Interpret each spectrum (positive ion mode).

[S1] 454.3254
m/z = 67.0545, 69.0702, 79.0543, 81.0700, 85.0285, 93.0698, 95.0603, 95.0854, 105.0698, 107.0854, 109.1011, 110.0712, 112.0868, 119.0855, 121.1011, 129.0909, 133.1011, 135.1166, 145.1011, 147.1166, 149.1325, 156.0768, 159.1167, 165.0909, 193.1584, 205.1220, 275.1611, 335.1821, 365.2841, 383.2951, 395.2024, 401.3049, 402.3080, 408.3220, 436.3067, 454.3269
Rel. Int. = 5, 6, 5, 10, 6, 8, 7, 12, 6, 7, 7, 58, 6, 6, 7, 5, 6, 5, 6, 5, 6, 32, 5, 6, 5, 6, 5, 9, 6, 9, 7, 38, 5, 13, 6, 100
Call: Assigned ions: 408.3220 C23H42N3O3+, 156.0768 C6H10N3O2+, 110.0712 C5H8N3+, 95.0854 C7H11+. Ion C24H44N3O5+; neutral C24H43N3O5, RDBE 5; structure open. Elutes at 4.8 min.

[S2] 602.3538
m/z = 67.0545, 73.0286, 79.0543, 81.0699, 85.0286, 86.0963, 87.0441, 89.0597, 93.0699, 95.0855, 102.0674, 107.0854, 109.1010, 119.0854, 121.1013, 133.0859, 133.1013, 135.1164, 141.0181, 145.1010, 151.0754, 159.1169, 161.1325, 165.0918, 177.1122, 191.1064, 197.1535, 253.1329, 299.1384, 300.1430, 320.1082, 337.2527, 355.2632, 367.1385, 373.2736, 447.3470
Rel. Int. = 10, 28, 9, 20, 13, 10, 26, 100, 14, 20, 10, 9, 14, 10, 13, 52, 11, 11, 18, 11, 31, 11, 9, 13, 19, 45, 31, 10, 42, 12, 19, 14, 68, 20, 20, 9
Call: Assigned ions: 191.1064 C12H15O2+, 151.0754 C9H11O2+, 89.0597 C4H9O2+. Ion C30H52NO11+, likely [M+NH4]+ of C30H48O11; structure open. Likely class: Steroids and steroid derivatives. Estimated probability 0.94. Elutes at 4.8 min.
Possible structures for C30H48O11 [M+NH4]+ (probability): CC(CCC(=O)O)C1CCC2C3C(OC4OC(C(=O)O)C(O)C(O)C4O)C(O)C4CC(O)CCC4(C)C3CCC12C 11%; hyocholate 6-O-(beta-glucuronate), CC(CCC(=O)O)C1CCC2C3C(O)C(OC4OC(C(=O)O)C(O)C(O)C4O)C4CC(O)CCC4(C)C3CCC12C 4%; not listed 85%

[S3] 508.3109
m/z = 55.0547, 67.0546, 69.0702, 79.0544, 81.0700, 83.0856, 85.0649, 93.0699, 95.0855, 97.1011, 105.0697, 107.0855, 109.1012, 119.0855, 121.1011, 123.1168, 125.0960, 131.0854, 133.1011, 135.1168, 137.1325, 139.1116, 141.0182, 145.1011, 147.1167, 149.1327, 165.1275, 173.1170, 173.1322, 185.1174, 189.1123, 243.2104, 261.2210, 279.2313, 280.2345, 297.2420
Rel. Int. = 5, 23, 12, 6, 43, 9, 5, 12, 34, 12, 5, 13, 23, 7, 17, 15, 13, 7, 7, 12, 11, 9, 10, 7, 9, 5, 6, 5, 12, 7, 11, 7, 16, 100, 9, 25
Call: Peaks explained: 279.2313 C18H31O2+, 81.0700 C6H9+. Ion C24H46NO10+, likely [M+NH4]+ of C24H42O10; structure open. Likely class: Fatty Acyls. Estimated probability 0.97. Elutes at 4.8 min.
Possible structures for C24H42O10 [M+NH4]+ (probability): 12-Hydroxy-13-O-glucuronoside-octadec-9Z-enoate, CCCCCC(O)C(CC=CCCCCCCCC(=O)O)OC1OC(C(=O)O)C(O)C(O)C1O 11%; 12-O-Glucuronoside-13-hydroxyoctadec-9Z-enoate, CCCCCC(OC1OC(C(=O)O)C(O)C(O)C1O)C(O)CC=CCCCCCCCC(=O)O 11%; 9-Hydroxy-10-O-glucuronoside-12Z-octadecenoate, CCCCCC=CCC(OC1OC(C(=O)O)C(O)C(O)C1O)C(O)CCCCCCCC(=O)O 6%; 10-Hydroxy-octadec-12Z-enoate-9-glucuronide, CCCCCC=CCC(O)C(CCCCCCCC(=O)O)OC1OC(C(=O)O)C(O)C(O)C1O 4%; not listed 68%

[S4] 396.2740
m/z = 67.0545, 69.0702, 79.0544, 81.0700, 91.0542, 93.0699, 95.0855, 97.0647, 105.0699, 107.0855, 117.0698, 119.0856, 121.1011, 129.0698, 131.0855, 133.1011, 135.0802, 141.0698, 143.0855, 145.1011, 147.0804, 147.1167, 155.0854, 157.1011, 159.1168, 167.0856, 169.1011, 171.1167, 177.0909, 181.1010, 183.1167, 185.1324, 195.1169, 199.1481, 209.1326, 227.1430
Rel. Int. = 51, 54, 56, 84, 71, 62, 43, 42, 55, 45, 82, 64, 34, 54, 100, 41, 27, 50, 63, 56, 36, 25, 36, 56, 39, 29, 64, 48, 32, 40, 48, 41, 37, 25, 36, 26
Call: Ion C22H38NO5+, likely [M+NH4]+ of C22H34O5; structure open. Estimated probability 0.89. Elutes at 4.8 min.

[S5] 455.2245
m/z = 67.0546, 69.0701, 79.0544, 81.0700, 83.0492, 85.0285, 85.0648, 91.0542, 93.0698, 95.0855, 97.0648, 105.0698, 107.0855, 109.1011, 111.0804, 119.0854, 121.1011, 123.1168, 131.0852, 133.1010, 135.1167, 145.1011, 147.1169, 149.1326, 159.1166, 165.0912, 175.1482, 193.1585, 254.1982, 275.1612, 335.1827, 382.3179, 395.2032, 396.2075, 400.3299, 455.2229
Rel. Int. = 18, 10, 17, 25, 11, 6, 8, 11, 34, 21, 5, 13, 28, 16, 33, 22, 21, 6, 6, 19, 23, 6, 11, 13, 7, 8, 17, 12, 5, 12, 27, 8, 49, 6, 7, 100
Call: Assigned ions: 395.2032 C19H32NaO7+, 93.0698 C7H9+. Ion C21H36NaO9+, likely [M+Na]+ of C21H36O9; structure open. Likely class: Carboxylic acids and derivatives. Estimated probability 0.97. Elutes at 4.9 min.

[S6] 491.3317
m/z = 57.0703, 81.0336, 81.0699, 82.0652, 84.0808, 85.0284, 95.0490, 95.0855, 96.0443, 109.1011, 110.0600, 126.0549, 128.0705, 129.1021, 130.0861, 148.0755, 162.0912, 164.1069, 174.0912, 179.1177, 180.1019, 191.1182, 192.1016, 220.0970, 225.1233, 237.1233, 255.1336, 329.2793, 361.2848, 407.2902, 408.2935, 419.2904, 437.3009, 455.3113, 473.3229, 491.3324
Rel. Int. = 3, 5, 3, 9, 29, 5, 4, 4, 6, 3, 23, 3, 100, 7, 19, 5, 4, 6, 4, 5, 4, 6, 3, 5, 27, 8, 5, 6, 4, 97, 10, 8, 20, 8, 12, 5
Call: Ion C24H47N2O8+, likely [M+H]+ of C24H46N2O8; structure open. Estimated probability 0.95. Elutes at 5.0 min.
Possible structures for C24H46N2O8 [M+H]+ (probability): CCCCCCCCCCCC(=O)NC(CCCCNC1C(O)OC(CO)C(O)C1O)C(=O)O (in silico) 6%; CCCCCCCCCCCC(=O)NCCCCC(NCC(=O)C(O)C(O)C(O)CO)C(=O)O (in silico) 4%; not listed 90%

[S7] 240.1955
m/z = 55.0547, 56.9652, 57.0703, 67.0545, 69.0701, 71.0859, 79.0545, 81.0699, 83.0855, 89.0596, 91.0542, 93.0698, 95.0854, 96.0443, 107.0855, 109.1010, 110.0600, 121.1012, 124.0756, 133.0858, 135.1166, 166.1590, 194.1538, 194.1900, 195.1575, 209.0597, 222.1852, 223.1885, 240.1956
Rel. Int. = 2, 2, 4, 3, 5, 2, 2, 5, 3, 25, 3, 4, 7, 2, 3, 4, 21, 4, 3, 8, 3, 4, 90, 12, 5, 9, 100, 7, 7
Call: Ion C14H26NO2+, likely [M+H]+ of C14H25NO2; structure open. Estimated probability 0.70. Elutes at 5.0 min.

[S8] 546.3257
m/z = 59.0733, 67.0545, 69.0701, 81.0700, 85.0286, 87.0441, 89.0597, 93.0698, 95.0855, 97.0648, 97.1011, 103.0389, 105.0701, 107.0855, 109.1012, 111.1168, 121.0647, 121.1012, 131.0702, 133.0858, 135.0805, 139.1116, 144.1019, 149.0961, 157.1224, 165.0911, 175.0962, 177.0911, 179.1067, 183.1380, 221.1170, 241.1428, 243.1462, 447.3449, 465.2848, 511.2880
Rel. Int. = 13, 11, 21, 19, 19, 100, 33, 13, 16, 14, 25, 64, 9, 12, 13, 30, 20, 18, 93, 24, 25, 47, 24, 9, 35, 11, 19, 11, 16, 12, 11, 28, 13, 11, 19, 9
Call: The ion is C27H48NO10+. Estimated probability 0.98. Elutes at 5.1 min.

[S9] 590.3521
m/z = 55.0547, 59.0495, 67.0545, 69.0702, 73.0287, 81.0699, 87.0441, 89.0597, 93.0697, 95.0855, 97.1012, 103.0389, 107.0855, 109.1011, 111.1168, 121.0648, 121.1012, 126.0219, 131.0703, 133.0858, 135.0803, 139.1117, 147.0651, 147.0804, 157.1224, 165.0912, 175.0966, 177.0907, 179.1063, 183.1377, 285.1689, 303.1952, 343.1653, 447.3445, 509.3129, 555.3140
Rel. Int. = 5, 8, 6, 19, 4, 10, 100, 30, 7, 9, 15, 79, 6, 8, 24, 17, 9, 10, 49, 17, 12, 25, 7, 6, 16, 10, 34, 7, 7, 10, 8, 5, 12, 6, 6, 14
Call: Ion C29H52NO11+, likely [M+NH4]+ of C29H48O11; structure open. Estimated probability 0.97. Elutes at 5.1 min.

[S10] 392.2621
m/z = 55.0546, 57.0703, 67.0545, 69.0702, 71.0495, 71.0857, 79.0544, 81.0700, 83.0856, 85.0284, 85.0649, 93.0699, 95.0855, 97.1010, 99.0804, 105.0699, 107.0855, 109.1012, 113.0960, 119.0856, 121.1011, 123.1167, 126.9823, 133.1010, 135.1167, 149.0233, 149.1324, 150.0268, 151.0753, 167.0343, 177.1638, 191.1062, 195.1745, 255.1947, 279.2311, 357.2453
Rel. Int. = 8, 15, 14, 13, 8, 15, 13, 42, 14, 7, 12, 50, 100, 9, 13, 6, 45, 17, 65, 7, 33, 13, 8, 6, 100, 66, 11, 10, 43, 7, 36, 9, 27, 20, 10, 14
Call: Ion C19H38NO7+, likely [M+NH4]+ of C19H34O7; structure open. Estimated probability 0.98. Elutes at 5.1 min.

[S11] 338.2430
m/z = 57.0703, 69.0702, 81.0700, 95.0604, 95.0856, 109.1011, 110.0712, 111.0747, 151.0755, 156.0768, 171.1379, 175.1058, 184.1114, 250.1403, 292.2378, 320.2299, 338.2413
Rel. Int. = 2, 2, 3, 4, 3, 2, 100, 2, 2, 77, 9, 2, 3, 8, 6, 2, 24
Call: Assigned ions: 292.2378 C17H30N3O+, 156.0768 C6H10N3O2+, 110.0712 C5H8N3+, 95.0604 C5H7N2+. C18H31N3O3, [M+H]+, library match (level 2). SMILES CCCCCCCCCCCC(=O)NC(Cc1c[nH]cn1)C(=O)O Alternative with the same formula: His-C12:0. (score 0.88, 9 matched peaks). Elutes at 5.1 min.

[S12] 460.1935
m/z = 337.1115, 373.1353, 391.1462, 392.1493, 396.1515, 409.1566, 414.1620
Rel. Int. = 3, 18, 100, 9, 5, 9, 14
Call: No annotation. Elutes at 5.2 min.

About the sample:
Organism or sample type: Homo sapiens
MS platform: Q Exactive
Study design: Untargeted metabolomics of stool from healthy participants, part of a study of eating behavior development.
Material: stool
Extract: ethanol-water (9:1)
Method: C18 RP-UHPLC, Q Exactive, positive mode
Clinical group: healthy
Dataset: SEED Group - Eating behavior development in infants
Keywords: Metabolomics
